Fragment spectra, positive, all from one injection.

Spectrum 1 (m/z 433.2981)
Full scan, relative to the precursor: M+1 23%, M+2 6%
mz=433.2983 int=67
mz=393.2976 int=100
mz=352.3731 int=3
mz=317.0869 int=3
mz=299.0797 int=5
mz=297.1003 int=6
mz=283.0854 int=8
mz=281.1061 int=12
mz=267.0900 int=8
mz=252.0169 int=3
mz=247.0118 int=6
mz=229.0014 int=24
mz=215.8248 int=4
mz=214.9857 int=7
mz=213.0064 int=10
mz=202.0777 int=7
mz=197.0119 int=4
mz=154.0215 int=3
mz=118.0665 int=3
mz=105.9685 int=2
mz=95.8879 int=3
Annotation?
Unknown. Retention time: 27.0 min. Energy setting: 25.

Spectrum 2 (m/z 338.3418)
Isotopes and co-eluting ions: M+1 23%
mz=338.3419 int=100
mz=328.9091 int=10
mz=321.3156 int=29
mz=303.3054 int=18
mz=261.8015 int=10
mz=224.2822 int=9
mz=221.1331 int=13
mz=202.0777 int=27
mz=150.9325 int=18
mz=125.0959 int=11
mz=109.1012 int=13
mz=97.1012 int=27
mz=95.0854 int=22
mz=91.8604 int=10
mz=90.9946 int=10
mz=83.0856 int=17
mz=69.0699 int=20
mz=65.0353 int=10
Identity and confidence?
Composition C22H44NO+; not identified further. Retention time: 27.1 min. Energy setting: 25.
Peaks: 338.3419: C22H44NO+ precursor; 321.3156: C22H41O+ loss of NH3; 303.3054: C22H39+ loss of H2O + NH3; 125.0959: C8H13O+; 109.1012: C8H13+; 97.1012: C7H13+; 95.0854: C7H11+; 83.0856: C6H11+; 69.0699: C5H9+

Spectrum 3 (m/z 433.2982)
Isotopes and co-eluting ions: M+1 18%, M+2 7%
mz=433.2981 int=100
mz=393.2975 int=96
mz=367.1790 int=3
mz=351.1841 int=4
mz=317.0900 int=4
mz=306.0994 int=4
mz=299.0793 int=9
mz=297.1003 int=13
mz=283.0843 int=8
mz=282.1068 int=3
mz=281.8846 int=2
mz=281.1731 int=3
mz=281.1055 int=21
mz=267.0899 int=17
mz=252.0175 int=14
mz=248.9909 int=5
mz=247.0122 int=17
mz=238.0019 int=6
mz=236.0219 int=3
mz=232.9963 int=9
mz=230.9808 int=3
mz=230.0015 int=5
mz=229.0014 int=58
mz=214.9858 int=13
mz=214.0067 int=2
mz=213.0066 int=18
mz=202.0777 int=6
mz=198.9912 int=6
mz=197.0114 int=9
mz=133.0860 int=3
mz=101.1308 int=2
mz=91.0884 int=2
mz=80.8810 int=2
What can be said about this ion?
No confident match or formula. Retention time: 27.7 min. Energy setting: 25.

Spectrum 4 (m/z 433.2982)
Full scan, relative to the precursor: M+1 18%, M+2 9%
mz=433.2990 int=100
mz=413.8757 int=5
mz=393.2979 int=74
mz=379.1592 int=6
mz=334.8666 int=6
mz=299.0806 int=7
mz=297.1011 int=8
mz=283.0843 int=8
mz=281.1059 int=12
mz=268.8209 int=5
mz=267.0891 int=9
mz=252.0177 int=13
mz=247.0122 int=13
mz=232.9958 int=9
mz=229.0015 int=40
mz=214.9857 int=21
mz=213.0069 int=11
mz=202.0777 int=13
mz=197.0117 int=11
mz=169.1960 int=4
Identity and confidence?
Unassigned. Retention time: 28.0 min. Energy setting: 25.

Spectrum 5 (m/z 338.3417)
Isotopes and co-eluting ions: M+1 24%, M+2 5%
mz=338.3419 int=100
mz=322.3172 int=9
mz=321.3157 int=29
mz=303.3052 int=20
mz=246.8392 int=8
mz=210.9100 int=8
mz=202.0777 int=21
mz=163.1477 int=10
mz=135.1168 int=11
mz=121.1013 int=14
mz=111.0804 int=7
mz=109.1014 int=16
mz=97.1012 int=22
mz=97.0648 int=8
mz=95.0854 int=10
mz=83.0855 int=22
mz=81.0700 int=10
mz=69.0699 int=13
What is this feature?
Composition C22H44NO+; not identified further. Retention time: 28.0 min. Energy setting: 25.
Peaks: 338.3419: C22H44NO+ precursor; 321.3157: C22H41O+ loss of NH3; 303.3052: C22H39+ loss of H2O + NH3; 163.1477: C12H19+; 135.1168: C10H15+; 121.1013: C9H13+; 111.0804: C7H11O+; 109.1014: C8H13+; 97.1012: C7H13+; 97.0648: C6H9O+; 95.0854: C7H11+; 83.0855: C6H11+; 81.0700: C6H9+; 69.0699: C5H9+

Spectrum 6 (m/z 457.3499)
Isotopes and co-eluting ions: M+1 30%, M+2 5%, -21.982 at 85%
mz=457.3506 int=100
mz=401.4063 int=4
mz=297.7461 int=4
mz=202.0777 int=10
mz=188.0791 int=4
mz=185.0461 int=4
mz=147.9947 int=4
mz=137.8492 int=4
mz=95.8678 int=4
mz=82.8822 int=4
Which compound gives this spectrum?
Unknown. Retention time: 28.6 min. Energy setting: 25.

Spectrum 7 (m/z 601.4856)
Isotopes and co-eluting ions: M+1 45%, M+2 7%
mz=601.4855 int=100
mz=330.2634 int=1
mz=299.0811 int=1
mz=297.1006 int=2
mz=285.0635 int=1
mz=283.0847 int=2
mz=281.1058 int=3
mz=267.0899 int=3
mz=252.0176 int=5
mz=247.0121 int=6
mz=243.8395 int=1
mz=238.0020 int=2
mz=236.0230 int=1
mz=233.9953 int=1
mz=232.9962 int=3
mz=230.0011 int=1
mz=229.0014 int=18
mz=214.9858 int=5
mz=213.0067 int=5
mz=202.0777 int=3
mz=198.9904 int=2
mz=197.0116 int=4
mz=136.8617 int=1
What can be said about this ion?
No annotation. Retention time: 29.0 min. Energy setting: 25.

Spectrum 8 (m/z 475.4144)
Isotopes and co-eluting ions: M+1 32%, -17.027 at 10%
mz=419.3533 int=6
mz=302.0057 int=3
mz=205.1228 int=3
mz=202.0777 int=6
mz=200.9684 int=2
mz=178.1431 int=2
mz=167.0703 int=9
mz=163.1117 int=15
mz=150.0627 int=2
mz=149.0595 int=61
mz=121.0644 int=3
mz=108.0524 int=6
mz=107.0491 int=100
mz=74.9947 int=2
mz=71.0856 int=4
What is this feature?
Composition C31H55O3+; not identified further. Retention time: 29.6 min. Energy setting: 25.
Peaks: 419.3533: C27H47O3+ loss of C4H8; 167.0703: C9H11O3+; 163.1117: C11H15O+; 149.0595: C9H9O2+; 107.0491: C7H7O+; 71.0856: C5H11+

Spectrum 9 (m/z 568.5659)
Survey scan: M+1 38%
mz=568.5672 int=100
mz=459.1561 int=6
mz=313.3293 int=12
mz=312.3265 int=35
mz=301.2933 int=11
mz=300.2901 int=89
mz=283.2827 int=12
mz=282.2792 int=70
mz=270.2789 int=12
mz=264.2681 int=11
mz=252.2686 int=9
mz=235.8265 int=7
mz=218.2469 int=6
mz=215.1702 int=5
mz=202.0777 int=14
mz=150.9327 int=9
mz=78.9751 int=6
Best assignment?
Composition C36H74NO3+; not identified further. Retention time: 29.6 min. Energy setting: 25.
Peaks: 568.5672: C36H74NO3+ precursor; 312.3265: C20H42NO+; 300.2901: C18H38NO2+; 282.2792: C18H36NO+; 270.2789: C17H36NO+; 264.2681: C18H34N+; 252.2686: C17H34N+

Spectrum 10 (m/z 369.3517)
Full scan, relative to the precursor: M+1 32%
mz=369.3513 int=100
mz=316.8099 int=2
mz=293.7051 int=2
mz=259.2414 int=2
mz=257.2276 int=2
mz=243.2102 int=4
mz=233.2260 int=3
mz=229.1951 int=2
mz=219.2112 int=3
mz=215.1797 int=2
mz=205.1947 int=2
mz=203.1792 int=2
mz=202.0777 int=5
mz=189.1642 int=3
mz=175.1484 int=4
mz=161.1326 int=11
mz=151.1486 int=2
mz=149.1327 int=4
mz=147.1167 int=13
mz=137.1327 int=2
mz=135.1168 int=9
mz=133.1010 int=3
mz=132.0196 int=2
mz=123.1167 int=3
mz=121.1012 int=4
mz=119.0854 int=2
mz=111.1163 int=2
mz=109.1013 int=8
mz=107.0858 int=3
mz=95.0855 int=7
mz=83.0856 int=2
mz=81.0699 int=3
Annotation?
Composition C27H45+; not identified further. Class: Steroids and steroid derivatives. Retention time: 30.6 min. Energy setting: 25.
Peaks: 369.3513: C27H45+ precursor; 259.2414: C19H31+; 243.2102: C18H27+; 233.2260: C17H29+; 229.1951: C17H25+; 219.2112: C16H27+; 215.1797: C16H23+; 205.1947: C15H25+; 203.1792: C15H23+; 189.1642: C14H21+; 175.1484: C13H19+; 161.1326: C12H17+; 151.1486: C11H19+; 149.1327: C11H17+; 147.1167: C11H15+; 137.1327: C10H17+; 135.1168: C10H15+; 133.1010: C10H13+; 123.1167: C9H15+; 121.1012: C9H13+; 119.0854: C9H11+; 111.1163: C8H15+; 109.1013: C8H13+; 107.0858: C8H11+; 95.0855: C7H11+; 83.0856: C6H11+; 81.0699: C6H9+

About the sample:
Sample origin: Homo sapiens
MS platform: Thermo Fisher Scientific Orbitrap Fusion
Sample metadata: material: infant stool; extract: methanol; clinical group: maternal vitamin D sufficient (25-D >45 ng/mL); vitamin d status: High; chromatography: Reversed phase; Phenomenex Luna C18 (100 mm x 1 mm, 3-micron, 100 angstrom Pore)
Dataset: Maternal Vitamin D Status Influences Neuroactive Metabolites in Breast Milk and Shapes the Infant Gut Metabolome
